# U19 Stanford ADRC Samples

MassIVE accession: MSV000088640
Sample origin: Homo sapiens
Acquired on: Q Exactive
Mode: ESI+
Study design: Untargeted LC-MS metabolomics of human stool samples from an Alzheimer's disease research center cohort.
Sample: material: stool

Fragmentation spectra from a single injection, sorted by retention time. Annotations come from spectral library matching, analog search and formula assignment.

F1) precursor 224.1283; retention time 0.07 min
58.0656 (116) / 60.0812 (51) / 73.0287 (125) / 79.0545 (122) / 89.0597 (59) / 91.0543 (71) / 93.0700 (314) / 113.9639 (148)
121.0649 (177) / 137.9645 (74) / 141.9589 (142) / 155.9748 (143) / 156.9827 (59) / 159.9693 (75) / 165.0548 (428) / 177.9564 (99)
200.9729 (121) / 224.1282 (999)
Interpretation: Ion formula C12H18NO3+; adduct and structure open. Estimated probability 1.00.
Annotated peaks: 224.1282 = C12H18NO3+ precursor | 165.0548 = C9H9O3+ | 121.0649 = C8H9O+ | 93.0700 = C7H9+ | 91.0543 = C7H7+ | 79.0545 = C6H7+ | 73.0287 = C3H5O2+ | 60.0812 = C3H10N+ | 58.0656 = C3H8N+

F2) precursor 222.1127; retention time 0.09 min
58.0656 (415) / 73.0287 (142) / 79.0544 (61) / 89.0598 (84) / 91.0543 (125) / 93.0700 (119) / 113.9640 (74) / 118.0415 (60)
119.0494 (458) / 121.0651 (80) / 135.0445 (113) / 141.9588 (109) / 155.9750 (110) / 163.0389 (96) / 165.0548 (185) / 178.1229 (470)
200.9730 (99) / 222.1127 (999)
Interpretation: Ion formula C12H16NO3+; adduct and structure open. Estimated probability 1.00.
Annotated peaks: 222.1127 = C12H16NO3+ precursor | 178.1229 = C11H16NO+ | 165.0548 = C9H9O3+ | 163.0389 = C9H7O3+ | 135.0445 = C8H7O2+ | 121.0651 = C8H9O+ | 119.0494 = C8H7O+ | 118.0415 = C8H6O+• | 93.0700 = C7H9+ | 91.0543 = C7H7+ | 79.0544 = C6H7+ | 73.0287 = C3H5O2+ | 58.0656 = C3H8N+

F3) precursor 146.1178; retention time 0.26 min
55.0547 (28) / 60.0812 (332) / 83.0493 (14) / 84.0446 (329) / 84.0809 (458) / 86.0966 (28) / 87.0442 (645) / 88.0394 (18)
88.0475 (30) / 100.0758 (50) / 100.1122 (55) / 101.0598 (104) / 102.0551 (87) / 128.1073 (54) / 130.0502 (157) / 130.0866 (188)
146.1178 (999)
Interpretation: Ion formula C7H16NO2+; adduct and structure open. Estimated probability 1.00.
Annotated peaks: 146.1178 = C7H16NO2+ precursor | 130.0866 = C6H12NO2+ | 128.1073 = C7H14NO+ | 102.0551 = C4H8NO2+ | 101.0598 = C5H9O2+ | 100.1122 = C6H14N+ | 100.0758 = C5H10NO+ | 87.0442 = C4H7O2+ | 86.0966 = C5H12N+ | 84.0809 = C5H10N+ | 84.0446 = C4H6NO+ | 60.0812 = C3H10N+ | 55.0547 = C4H7+

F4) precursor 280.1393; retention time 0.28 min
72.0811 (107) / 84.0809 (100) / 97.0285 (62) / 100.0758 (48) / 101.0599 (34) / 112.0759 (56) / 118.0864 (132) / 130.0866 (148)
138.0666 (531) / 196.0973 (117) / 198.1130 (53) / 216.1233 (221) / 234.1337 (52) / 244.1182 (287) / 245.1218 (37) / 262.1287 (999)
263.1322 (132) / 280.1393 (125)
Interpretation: Likely formula C11H21NO7 ([M+H]+, ion C11H22NO7+). Estimated probability 0.93.
Annotated peaks: 280.1393 = C11H22NO7+ precursor | 262.1287 = C11H20NO6+ | 244.1182 = C11H18NO5+ | 234.1337 = C10H20NO5+ | 216.1233 = C10H18NO4+ | 198.1130 = C10H16NO3+ | 196.0973 = C10H14NO3+ | 130.0866 = C6H12NO2+ | 118.0864 = C5H12NO2+ | 112.0759 = C6H10NO+ | 100.0758 = C5H10NO+ | 97.0285 = C5H5O2+ | 84.0809 = C5H10N+ | 72.0811 = C4H10N+

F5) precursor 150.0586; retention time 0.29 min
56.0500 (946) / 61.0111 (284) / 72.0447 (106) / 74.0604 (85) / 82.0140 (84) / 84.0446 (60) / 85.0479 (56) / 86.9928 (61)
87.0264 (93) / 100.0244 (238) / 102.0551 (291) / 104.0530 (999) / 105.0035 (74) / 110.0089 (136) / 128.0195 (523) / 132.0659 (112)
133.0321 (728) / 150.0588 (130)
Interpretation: [M+H]+ of C5H11NO2S. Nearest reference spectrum Methionine, CSCCC(N)C(=O)O; the fit is partial, so an isomer is as likely.
Annotated peaks: 150.0588 = C5H12NO2S+ precursor | 133.0321 = C5H9O2S+ | 104.0530 = C4H10NS+ | 102.0551 = C4H8NO2+ | 87.0264 = C4H7S+ | 84.0446 = C4H6NO+ | 74.0604 = C3H8NO+ | 61.0111 = C2H5S+ | 56.0500 = C3H6N+

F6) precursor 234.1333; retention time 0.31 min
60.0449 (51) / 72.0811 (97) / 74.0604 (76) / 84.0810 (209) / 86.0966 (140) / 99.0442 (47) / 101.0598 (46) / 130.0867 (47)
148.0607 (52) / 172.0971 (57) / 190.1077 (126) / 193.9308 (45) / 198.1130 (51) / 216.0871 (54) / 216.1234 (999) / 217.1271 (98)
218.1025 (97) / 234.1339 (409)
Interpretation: Tentative composition C10H20NO5+. Estimated probability 0.57.
Annotated peaks: 234.1339 = C10H20NO5+ precursor | 218.1025 = C9H16NO5+ | 216.1234 = C10H18NO4+ | 198.1130 = C10H16NO3+ | 190.1077 = C8H16NO4+ | 172.0971 = C8H14NO3+ | 148.0607 = C5H10NO4+ | 130.0867 = C6H12NO2+ | 101.0598 = C5H9O2+ | 99.0442 = C5H7O2+ | 86.0966 = C5H12N+ | 84.0810 = C5H10N+ | 74.0604 = C3H8NO+ | 72.0811 = C4H10N+ | 60.0449 = C2H6NO+

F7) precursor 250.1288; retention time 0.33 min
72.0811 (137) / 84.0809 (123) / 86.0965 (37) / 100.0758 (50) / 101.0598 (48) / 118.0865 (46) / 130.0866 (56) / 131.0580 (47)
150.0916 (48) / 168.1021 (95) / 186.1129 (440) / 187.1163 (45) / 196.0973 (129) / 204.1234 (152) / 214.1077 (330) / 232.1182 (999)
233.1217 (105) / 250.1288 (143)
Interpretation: Likely formula C10H19NO6 ([M+H]+, ion C10H20NO6+). Likely class: Carboxylic acids and derivatives. Estimated probability 0.98.
Chance of each structure for C10H19NO6 [M+H]+: CC(C)C(NCC1(O)OCC(O)C1O)C(=O)O (in silico) 14% | CC(C)C(NCC(=O)C(O)C(O)CO)C(=O)O 13% | O=C(O)CCCCNCC1(O)OCC(O)C1O 4% | something else 69%
Annotated peaks: 250.1288 = C10H20NO6+ precursor | 232.1182 = C10H18NO5+ | 214.1077 = C10H16NO4+ | 204.1234 = C9H18NO4+ | 196.0973 = C10H14NO3+ | 186.1129 = C9H16NO3+ | 168.1021 = C9H14NO2+ | 150.0916 = C9H12NO+ | 130.0866 = C6H12NO2+ | 118.0865 = C5H12NO2+ | 101.0598 = C5H9O2+ | 100.0758 = C5H10NO+ | 84.0809 = C5H10N+ | 72.0811 = C4H10N+

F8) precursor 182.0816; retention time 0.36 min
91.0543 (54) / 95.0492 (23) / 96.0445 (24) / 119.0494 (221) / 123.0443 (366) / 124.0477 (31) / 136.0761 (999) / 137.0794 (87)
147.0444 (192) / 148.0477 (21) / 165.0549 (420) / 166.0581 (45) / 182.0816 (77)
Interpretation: Neutral formula C9H11NO3 ([M+H]+); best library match Tyrosine, SMILES NC(Cc1ccc(O)cc1)C(=O)O. Stereochemistry is not determined.
Annotated peaks: 182.0816 = C9H12NO3+ precursor | 165.0549 = C9H9O3+ | 147.0444 = C9H7O2+ | 136.0761 = C8H10NO+ | 123.0443 = C7H7O2+ | 119.0494 = C8H7O+ | 95.0492 = C6H7O+ | 91.0543 = C7H7+

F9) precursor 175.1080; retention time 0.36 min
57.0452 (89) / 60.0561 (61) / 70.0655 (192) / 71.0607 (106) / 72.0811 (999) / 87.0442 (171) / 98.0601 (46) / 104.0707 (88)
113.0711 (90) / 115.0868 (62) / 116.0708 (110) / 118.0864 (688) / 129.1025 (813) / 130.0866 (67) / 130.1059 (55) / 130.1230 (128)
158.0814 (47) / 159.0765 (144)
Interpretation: C7H14N2O3, [M+H]+: Gly-Val or an isomer (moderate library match). CC(C)C(NC(=O)CN)C(=O)O.
Annotated peaks: 159.0765 = C6H11N2O3+ | 130.0866 = C6H12NO2+ | 129.1025 = C6H13N2O+ | 118.0864 = C5H12NO2+ | 116.0708 = C5H10NO2+ | 115.0868 = C5H11N2O+ | 113.0711 = C5H9N2O+ | 104.0707 = C4H10NO2+ | 98.0601 = C5H8NO+ | 87.0442 = C4H7O2+ | 72.0811 = C4H10N+ | 70.0655 = C4H8N+

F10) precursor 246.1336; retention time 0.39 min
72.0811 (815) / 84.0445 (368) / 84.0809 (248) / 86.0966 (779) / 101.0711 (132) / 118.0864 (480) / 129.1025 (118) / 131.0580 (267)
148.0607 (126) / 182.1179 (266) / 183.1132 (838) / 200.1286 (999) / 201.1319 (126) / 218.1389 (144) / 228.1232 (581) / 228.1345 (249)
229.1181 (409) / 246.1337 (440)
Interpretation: Ion formula C11H20NO5+; adduct and structure open. Likely class: Carboxylic acids and derivatives. Estimated probability 0.95.
Annotated peaks: 246.1337 = C11H20NO5+ precursor | 228.1232 = C11H18NO4+ | 218.1389 = C10H20NO4+ | 200.1286 = C10H18NO3+ | 182.1179 = C10H16NO2+ | 148.0607 = C5H10NO4+ | 118.0864 = C5H12NO2+ | 86.0966 = C5H12N+ | 84.0809 = C5H10N+ | 84.0445 = C4H6NO+ | 72.0811 = C4H10N+

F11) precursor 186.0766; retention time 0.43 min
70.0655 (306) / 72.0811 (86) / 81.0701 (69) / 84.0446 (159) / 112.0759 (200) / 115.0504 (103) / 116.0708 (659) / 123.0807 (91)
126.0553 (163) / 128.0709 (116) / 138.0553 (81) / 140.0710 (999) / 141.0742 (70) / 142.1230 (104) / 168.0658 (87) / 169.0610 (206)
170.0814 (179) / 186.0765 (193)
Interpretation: Ion formula C8H12NO4+; adduct and structure open. Estimated probability 1.00.
Annotated peaks: 186.0765 = C8H12NO4+ precursor | 168.0658 = C8H10NO3+ | 140.0710 = C7H10NO2+ | 138.0553 = C7H8NO2+ | 128.0709 = C6H10NO2+ | 126.0553 = C6H8NO2+ | 116.0708 = C5H10NO2+ | 112.0759 = C6H10NO+ | 84.0446 = C4H6NO+ | 81.0701 = C6H9+ | 72.0811 = C4H10N+ | 70.0655 = C4H8N+

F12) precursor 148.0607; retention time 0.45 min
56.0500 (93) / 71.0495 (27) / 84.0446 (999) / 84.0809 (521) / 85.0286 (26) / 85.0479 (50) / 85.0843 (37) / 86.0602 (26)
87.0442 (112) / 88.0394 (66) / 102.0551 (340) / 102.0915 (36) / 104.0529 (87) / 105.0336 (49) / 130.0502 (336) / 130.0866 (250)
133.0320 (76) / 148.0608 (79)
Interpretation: Level 3: C5H9NO4 | [M+H]+ | glutamic acid or isomer | NC(CCC(=O)O)C(=O)O.
Annotated peaks: 148.0608 = C5H10NO4+ precursor | 130.0502 = C5H8NO3+ | 102.0551 = C4H8NO2+ | 85.0286 = C4H5O2+ | 84.0446 = C4H6NO+ | 56.0500 = C3H6N+

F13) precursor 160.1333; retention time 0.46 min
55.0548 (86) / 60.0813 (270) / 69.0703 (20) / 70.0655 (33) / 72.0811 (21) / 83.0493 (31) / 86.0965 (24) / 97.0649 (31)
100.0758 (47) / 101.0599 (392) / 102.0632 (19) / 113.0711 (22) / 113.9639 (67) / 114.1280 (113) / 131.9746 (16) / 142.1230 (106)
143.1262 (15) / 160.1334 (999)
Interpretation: Ion formula C8H18NO2+; adduct and structure open. Estimated probability 1.00.
Annotated peaks: 160.1334 = C8H18NO2+ precursor | 142.1230 = C8H16NO+ | 114.1280 = C7H16N+ | 101.0599 = C5H9O2+ | 100.0758 = C5H10NO+ | 97.0649 = C6H9O+ | 86.0965 = C5H12N+ | 83.0493 = C5H7O+ | 72.0811 = C4H10N+ | 70.0655 = C4H8N+ | 69.0703 = C5H9+ | 60.0813 = C3H10N+ | 55.0548 = C4H7+

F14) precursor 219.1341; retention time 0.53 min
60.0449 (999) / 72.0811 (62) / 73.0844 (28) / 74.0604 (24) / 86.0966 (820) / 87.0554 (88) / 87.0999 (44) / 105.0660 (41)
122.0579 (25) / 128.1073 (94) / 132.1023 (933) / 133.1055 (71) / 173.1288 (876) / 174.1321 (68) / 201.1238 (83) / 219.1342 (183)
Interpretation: [M+H]+ of Serylleucine (C9H18N2O4); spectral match. CC(C)CC(NC(=O)C(N)CO)C(=O)O The spectrum does not separate it from Ser-Ile (CCC(C)C(NC(=O)C(N)CO)C(=O)O).
Annotated peaks: 219.1342 = C9H19N2O4+ precursor | 201.1238 = C9H17N2O3+ | 173.1288 = C8H17N2O2+ | 132.1023 = C6H14NO2+ | 128.1073 = C7H14NO+ | 105.0660 = C3H9N2O2+ | 87.0554 = C3H7N2O+ | 86.0966 = C5H12N+ | 74.0604 = C3H8NO+ | 72.0811 = C4H10N+ | 60.0449 = C2H6NO+

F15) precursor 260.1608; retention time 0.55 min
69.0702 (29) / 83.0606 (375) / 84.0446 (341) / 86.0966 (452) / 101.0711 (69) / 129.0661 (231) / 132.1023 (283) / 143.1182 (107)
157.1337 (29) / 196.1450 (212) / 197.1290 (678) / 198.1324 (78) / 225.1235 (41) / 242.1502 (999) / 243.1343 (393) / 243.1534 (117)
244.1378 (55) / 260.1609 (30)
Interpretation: Likely formula C11H21N3O4 ([M+H]+, ion C11H22N3O4+). Estimated probability 1.00.
Chance of each structure for C11H21N3O4 [M+H]+: Gln-Ile, CCC(C)C(NC(=O)C(N)CCC(N)=O)C(=O)O 10% | Gln-Leu, CC(C)CC(NC(=O)C(N)CCC(N)=O)C(=O)O 6% | something else 84%
Annotated peaks: 260.1609 = C11H22N3O4+ precursor | 243.1343 = C11H19N2O4+ | 242.1502 = C11H20N3O3+ | 225.1235 = C11H17N2O3+ | 197.1290 = C10H17N2O2+ | 196.1450 = C10H18N3O+ | 143.1182 = C7H15N2O+ | 132.1023 = C6H14NO2+ | 129.0661 = C5H9N2O2+ | 101.0711 = C4H9N2O+ | 86.0966 = C5H12N+ | 84.0446 = C4H6NO+ | 83.0606 = C4H7N2+

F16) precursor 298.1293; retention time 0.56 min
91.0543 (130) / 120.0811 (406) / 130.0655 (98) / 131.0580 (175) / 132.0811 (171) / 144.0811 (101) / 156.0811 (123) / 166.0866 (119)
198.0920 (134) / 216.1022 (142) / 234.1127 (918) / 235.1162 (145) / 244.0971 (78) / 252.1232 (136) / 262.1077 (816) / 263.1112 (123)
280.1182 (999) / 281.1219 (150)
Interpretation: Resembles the [M+H]+ spectrum of a known compound (O=CC(NC(Cc1ccccc1)C(=O)O)C(O)C(O)C(O)CO, m/z 328.1391); the precursor differs by -CH2O. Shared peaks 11, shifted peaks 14. That gives C14H19NO6 ([M+H]+). The formula is firmer than the structure.
Annotated peaks: 280.1182 = C14H18NO5+ | 262.1077 = C14H16NO4+ | 252.1232 = C13H18NO4+ | 244.0971 = C14H14NO3+ | 234.1127 = C13H16NO3+ | 216.1022 = C13H14NO2+ | 198.0920 = C13H12NO+ | 166.0866 = C9H12NO2+ | 156.0811 = C11H10N+ | 144.0811 = C10H10N+ | 132.0811 = C9H10N+ | 130.0655 = C9H8N+ | 120.0811 = C8H10N+ | 91.0543 = C7H7+

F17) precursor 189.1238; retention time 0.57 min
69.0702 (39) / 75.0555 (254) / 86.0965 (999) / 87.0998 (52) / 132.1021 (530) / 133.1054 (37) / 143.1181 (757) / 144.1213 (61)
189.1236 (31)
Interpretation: Likely formula C8H16N2O3 ([M+H]+, ion C8H17N2O3+). Estimated probability 0.97.
Chance of each structure for C8H16N2O3 [M+H]+: Gly-Ile, CCC(C)C(NC(=O)CN)C(=O)O 15% | Gly-Leu, CC(C)CC(NC(=O)CN)C(=O)O 12% | something else 73%
Annotated peaks: 189.1236 = C8H17N2O3+ precursor | 143.1181 = C7H15N2O+ | 132.1021 = C6H14NO2+ | 86.0965 = C5H12N+ | 75.0555 = C2H7N2O+

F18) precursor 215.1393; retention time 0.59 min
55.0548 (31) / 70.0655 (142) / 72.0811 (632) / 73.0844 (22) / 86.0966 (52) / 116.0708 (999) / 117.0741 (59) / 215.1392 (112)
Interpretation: [M+H]+, C10H18N2O3, CC(C)C(N)C(=O)N1CCCC1C(=O)O, Valylproline [level 2].
Annotated peaks: 215.1392 = C10H19N2O3+ precursor | 116.0708 = C5H10NO2+ | 86.0966 = C5H12N+ | 72.0811 = C4H10N+ valine immonium | 70.0655 = C4H8N+ pyrrolinium (proline/pyrrolidine immonium) | 55.0548 = C4H7+

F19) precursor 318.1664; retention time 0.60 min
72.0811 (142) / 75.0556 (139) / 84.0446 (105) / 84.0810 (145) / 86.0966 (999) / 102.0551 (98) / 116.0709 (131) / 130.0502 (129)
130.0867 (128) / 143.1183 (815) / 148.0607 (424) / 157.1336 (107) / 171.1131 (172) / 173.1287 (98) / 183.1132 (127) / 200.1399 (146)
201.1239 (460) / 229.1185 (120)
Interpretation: Likely formula C13H23N3O6 ([M+H]+, ion C13H24N3O6+). Estimated probability 0.96.
Annotated peaks: 229.1185 = C10H17N2O4+ | 201.1239 = C9H17N2O3+ | 200.1399 = C9H18N3O2+ | 183.1132 = C9H15N2O2+ | 173.1287 = C8H17N2O2+ | 171.1131 = C8H15N2O2+ | 157.1336 = C8H17N2O+ | 148.0607 = C5H10NO4+ | 143.1183 = C7H15N2O+ | 130.0867 = C6H12NO2+ | 130.0502 = C5H8NO3+ | 116.0709 = C5H10NO2+ | 102.0551 = C4H8NO2+ | 86.0966 = C5H12N+ | 84.0810 = C5H10N+ | 84.0446 = C4H6NO+ | 75.0556 = C2H7N2O+ | 72.0811 = C4H10N+

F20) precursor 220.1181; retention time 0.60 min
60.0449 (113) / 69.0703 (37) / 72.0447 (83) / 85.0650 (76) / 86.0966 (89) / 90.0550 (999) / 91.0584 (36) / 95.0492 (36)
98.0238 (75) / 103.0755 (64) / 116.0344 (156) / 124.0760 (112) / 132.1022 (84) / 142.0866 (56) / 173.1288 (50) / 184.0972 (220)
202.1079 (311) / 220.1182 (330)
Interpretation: [M+H]+, C9H17NO5, CC(C)(CO)C(O)C(=O)NCCC(=O)O, pantothenic acid [level 2] A positional isomer or stereoisomer could give the same spectrum.
Annotated peaks: 220.1182 = C9H18NO5+ precursor | 202.1079 = C9H16NO4+ | 184.0972 = C9H14NO3+ | 142.0866 = C7H12NO2+ | 124.0760 = C7H10NO+ | 116.0344 = C4H6NO3+ | 103.0755 = C5H11O2+ | 98.0238 = C4H4NO2+ | 95.0492 = C6H7O+ | 90.0550 = C3H8NO2+ | 86.0966 = C5H12N+ | 85.0650 = C5H9O+ | 72.0447 = C3H6NO+ | 69.0703 = C5H9+
